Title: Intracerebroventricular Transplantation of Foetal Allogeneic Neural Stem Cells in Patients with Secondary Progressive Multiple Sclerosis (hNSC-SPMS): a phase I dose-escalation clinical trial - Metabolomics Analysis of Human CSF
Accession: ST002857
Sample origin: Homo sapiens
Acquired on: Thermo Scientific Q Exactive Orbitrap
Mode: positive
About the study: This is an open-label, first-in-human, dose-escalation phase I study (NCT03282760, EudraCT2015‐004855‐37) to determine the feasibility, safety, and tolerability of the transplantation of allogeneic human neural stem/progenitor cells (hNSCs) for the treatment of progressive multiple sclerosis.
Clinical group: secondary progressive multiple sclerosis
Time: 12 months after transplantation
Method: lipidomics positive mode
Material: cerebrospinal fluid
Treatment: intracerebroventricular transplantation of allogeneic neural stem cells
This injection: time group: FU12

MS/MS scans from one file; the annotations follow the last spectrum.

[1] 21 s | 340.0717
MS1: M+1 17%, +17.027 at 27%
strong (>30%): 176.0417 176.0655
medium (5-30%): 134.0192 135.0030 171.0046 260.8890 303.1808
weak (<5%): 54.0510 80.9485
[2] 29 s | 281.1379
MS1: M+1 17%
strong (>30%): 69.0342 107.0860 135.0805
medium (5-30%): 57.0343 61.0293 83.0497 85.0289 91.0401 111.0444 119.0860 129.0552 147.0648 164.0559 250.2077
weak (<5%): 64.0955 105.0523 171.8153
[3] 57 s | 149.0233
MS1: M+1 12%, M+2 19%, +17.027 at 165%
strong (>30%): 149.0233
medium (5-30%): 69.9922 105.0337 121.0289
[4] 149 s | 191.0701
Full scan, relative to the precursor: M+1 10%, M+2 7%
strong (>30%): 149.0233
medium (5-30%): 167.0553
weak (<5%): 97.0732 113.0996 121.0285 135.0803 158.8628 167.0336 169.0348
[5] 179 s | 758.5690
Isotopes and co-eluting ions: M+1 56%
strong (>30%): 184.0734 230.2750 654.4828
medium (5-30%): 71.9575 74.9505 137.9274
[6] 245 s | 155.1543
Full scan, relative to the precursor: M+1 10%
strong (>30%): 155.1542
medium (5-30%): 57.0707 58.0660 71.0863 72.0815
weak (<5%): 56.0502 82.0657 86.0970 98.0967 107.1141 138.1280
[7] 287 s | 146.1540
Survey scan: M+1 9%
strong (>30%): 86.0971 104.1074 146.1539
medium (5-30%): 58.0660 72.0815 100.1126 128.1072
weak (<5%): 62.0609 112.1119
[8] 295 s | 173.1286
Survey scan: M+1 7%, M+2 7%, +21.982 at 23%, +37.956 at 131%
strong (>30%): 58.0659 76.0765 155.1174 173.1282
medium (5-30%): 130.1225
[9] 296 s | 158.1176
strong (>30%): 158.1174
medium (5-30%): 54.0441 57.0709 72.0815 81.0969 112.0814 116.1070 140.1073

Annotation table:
1 (340.0717): C15H13F3N3OS+ fits the precursor and fragments; [M+H]+ of C15H12F3N3OS. Structure not assigned.
Fragment ions: 134.0192 = C3H5FN3S+ | 135.0030 = C3H4FN2OS+
2 (281.1379): Ion formula C15H21O5+; adduct and structure open.
Fragment ions: 57.0343 = C3H5O+ | 61.0293 = C2H5O2+ | 69.0342 = C4H5O+ | 83.0497 = C5H7O+ | 85.0289 = C4H5O2+ | 91.0401 = C3H7O3+ | 107.0860 = C8H11+ | 111.0444 = C6H7O2+ | 119.0860 = C9H11+ | 129.0552 = C6H9O3+ | 135.0805 = C9H11O+ | 147.0648 = C6H11O4+
Structure candidates for C15H22O6 [M+H-H2O]+, most likely first: 0.27 Cc1ccc(C2OC(CO)C(O)C(C(O)CO)O2)cc1C | 0.09 Cc1ccc(C2OCC(O)C(C(O)C(O)CO)O2)cc1C | 0.07 Cc1ccc(C2OCC(O)C(C(O)C(O)CO)O2)c(C)c1 | 0.57 not listed
3 (149.0233): Ion formula C8H5O3+; adduct and structure open. Confidence 0.99.
Fragment ions: 105.0337 = C7H5O+ (CO2 lost) | 121.0289 = C7H5O2+ (CO lost) | 149.0233 = C8H5O3+ (precursor)
4 (191.0701): Ion formula C11H11O3+; adduct and structure open.
Fragment ions: 149.0233 = C8H5O3+ (C3H6 lost)
Structure candidates for C11H12O4 [M+H-H2O]+, most likely first: 0.40 2-propoxycarbonylbenzoic acid, CCCOC(=O)c1ccccc1C(=O)O | 0.60 not listed
5 (758.5690): Fragments are those of a phosphatidylcholine. Mass fits PC 34:2, C42H80NO8P, as [M+H]+.
Fragment ions: 184.0734 = C5H15NO4P+
6 (155.1543): Likely formula C9H18N2 ([M+H]+, ion C9H19N2+).
Fragment ions: 56.0502 = C3H6N+ (C6H13N lost) | 57.0707 = C4H9+ (C5H10N2 lost) | 58.0660 = C3H8N+ (C6H11N lost) | 71.0863 = C5H11+ (C4H8N2 lost) | 72.0815 = C4H10N+ (C5H9N lost) | 82.0657 = C5H8N+ (C4H11N lost) | 86.0970 = C5H12N+ (C4H7N lost) | 98.0967 = C6H12N+ (C3H7N lost) | 138.1280 = C9H16N+ (NH3 lost) | 155.1542 = C9H19N2+ (precursor)
7 (146.1540): Likely formula C8H19NO ([M+H]+, ion C8H20NO+). Class: Organonitrogen compounds.
Fragment ions: 58.0660 = C3H8N+ (C5H12O lost) | 62.0609 = C2H8NO+ (C6H12 lost) | 72.0815 = C4H10N+ (C4H10O lost) | 86.0971 = C5H12N+ (C3H8O lost) | 100.1126 = C6H14N+ (C2H6O lost) | 104.1074 = C5H14NO+ (C3H6 lost) | 112.1119 = C7H14N+ (CH6O lost) | 146.1539 = C8H20NO+ (precursor)
Structure candidates for C8H19NO [M+H]+, most likely first: 0.31 N-ethyl-N-propylpropan-1-amine oxide, CCC[N+]([O-])(CC)CCC | 0.06 CCCC[N+](C)([O-])CCC (in silico) | 0.63 not listed
8 (173.1286): Ion formula C8H17N2O2+; adduct and structure open. Confidence 0.97.
Fragment ions: 58.0659 = C3H8N+ | 76.0765 = C3H10NO+ (C5H7NO lost) | 130.1225 = C7H16NO+ (HNCO lost) | 155.1174 = C8H15N2O+ (H2O lost) | 173.1282 = C8H17N2O2+ (precursor)
9 (158.1176): Ion formula C8H16NO2+; adduct and structure open.
Fragment ions: 57.0709 = C4H9+ | 72.0815 = C4H10N+ (C4H6O2 lost) | 116.1070 = C6H14NO+ (C2H2O lost) | 140.1073 = C8H14NO+ (H2O lost) | 158.1174 = C8H16NO2+ (precursor)
